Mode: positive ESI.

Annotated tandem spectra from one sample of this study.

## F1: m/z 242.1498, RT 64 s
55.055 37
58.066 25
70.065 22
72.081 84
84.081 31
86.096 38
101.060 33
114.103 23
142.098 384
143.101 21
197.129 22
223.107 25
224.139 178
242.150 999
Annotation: Likely formula C11H19N3O3 ([M+H]+, ion C11H20N3O3+). Estimated probability 0.71.
Peaks: 242.150 precursor; 224.139 C11H18N3O2+ (H2O lost); 197.129 C10H17N2O2+ (CH3NO lost); 142.098 C6H12N3O+ (C5H8O2 lost); 114.103 C5H12N3+ (C6H8O3 lost); 101.060 C5H9O2+ (C6H11N3O lost); 86.096 C5H12N+ (C6H8N2O3 lost); 84.081 C5H10N+ (C6H10N2O3 lost); 72.081 C4H10N+ (C7H10N2O3 lost); 70.065 C4H8N+ (C7H12N2O3 lost); 58.066 C3H8N+ (C8H12N2O3 lost); 55.055 C4H7+ (C7H13N3O3 lost)

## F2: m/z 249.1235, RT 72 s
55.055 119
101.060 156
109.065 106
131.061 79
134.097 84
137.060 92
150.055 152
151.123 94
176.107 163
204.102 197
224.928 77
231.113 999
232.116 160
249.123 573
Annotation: Ion formula C13H17N2O3+; adduct and structure open. Estimated probability 0.97.
Peaks: 249.123 precursor; 231.113 C13H15N2O2+ (H2O lost); 204.102 C12H14NO2+ (CH3NO lost); 176.107 C11H14NO+ (C2H3NO2 lost); 151.123 C9H15N2+ (C4H2O3 lost); 150.055 C8H8NO2+ (C5H9NO lost); 137.060 C8H9O2+ (C5H8N2O lost); 134.097 C9H12N+ (C4H5NO3 lost); 131.061 C8H7N2+ (C5H10O3 lost); 109.065 C7H9O+ (C6H8N2O2 lost); 101.060 C5H9O2+ (C8H8N2O lost); 55.055 C4H7+ (C9H10N2O3 lost)

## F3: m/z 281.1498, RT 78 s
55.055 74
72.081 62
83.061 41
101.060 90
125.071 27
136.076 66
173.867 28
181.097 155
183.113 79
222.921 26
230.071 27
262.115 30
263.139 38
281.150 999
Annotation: Ion formula probably C14H21N2O4+. Estimated probability 0.61.
Peaks: 281.150 precursor; 263.139 C14H19N2O3+ (H2O lost); 183.113 C9H15N2O2+ (C5H6O2 lost); 181.097 C9H13N2O2+ (C5H8O2 lost); 136.076 C8H10NO+ (C6H11NO3 lost); 125.071 C6H9N2O+ (C8H12O3 lost); 101.060 C5H9O2+ (C9H12N2O2 lost); 83.061 C4H7N2+ (C10H14O4 lost); 72.081 C4H10N+; 55.055 C4H7+

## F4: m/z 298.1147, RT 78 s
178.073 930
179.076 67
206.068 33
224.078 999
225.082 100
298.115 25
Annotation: Ion formula probably C11H16N5O5+. Estimated probability 0.82.
Peaks: 298.115 precursor; 224.078 C8H10N5O3+ (C3H6O2 lost); 178.073 C7H8N5O+ (C4H8O4 lost)

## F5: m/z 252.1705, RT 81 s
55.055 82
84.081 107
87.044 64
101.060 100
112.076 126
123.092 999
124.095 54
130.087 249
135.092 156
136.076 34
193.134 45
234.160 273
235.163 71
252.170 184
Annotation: Ion formula C13H22N3O2+; adduct and structure open. Estimated probability 0.90.
Peaks: 252.170 precursor; 234.160 C13H20N3O+ (H2O lost); 193.134 C11H17N2O+ (C2H5NO lost); 135.092 C8H11N2+ (C5H11NO2 lost); 130.087 C6H12NO2+ (C7H10N2 lost); 123.092 C7H11N2+ (C6H11NO2 lost); 112.076 C6H10NO+ (C7H12N2O lost); 101.060 C5H9O2+ (C8H13N3 lost); 87.044 C4H7O2+ (C9H15N3 lost); 84.081 C5H10N+ (C8H12N2O2 lost); 55.055 C4H7+ (C9H15N3O2 lost)

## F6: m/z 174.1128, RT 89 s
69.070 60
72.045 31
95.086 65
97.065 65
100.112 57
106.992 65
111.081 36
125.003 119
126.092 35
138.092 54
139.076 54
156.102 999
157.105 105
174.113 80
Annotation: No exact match. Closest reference: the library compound, CCNCCCCCC(=O)O ([M+H]+ 160.1332), shifted by +13.9793 (+O -H2). (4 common, 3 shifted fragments) That gives C8H15NO3 ([M+H]+). Treat the relationship as a lead only.
Peaks: 174.113 precursor; 156.102 C8H14NO2+ (H2O lost); 138.092 C8H12NO+ (2 H2O lost); 100.112 C6H14N+ (C2H2O3 lost); 97.065 C6H9O+ (C2H7NO2 lost); 69.070 C5H9+ (C3H7NO3 lost)

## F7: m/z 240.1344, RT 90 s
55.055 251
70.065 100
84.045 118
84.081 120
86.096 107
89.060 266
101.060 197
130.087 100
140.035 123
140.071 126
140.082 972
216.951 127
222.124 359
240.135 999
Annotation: Likely formula C11H17N3O3 ([M+H]+, ion C11H18N3O3+). Estimated probability 0.83.
Peaks: 240.135 precursor; 222.124 C11H16N3O2+ (H2O lost); 140.082 C6H10N3O+ (C5H8O2 lost); 140.071 C7H10NO2+ (C4H8N2O lost); 140.035 C6H6NO3+ (C5H12N2 lost); 130.087 C6H12NO2+ (C5H6N2O lost); 101.060 C5H9O2+ (C6H9N3O lost); 86.096 C5H12N+ (C6H6N2O3 lost); 84.081 C5H10N+ (C6H8N2O3 lost); 84.045 C4H6NO+ (C7H12N2O2 lost); 70.065 C4H8N+ (C7H10N2O3 lost); 55.055 C4H7+ (C7H11N3O3 lost)

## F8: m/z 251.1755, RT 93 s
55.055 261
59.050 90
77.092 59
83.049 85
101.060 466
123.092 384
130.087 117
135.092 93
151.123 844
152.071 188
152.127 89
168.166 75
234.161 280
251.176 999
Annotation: Ion formula C14H23N2O2+; adduct and structure open. Estimated probability 0.99.
Peaks: 251.176 precursor; 152.071 C8H10NO2+ (C6H13N lost); 151.123 C9H15N2+ (C5H8O2 lost); 135.092 C8H11N2+ (C6H12O2 lost); 130.087 C6H12NO2+ (C8H11N lost); 123.092 C7H11N2+ (C7H12O2 lost); 101.060 C5H9O2+ (C9H14N2 lost); 83.049 C5H7O+ (C9H16N2O lost); 59.050 C3H7O+ (C11H16N2O lost); 55.055 C4H7+ (C10H16N2O2 lost)
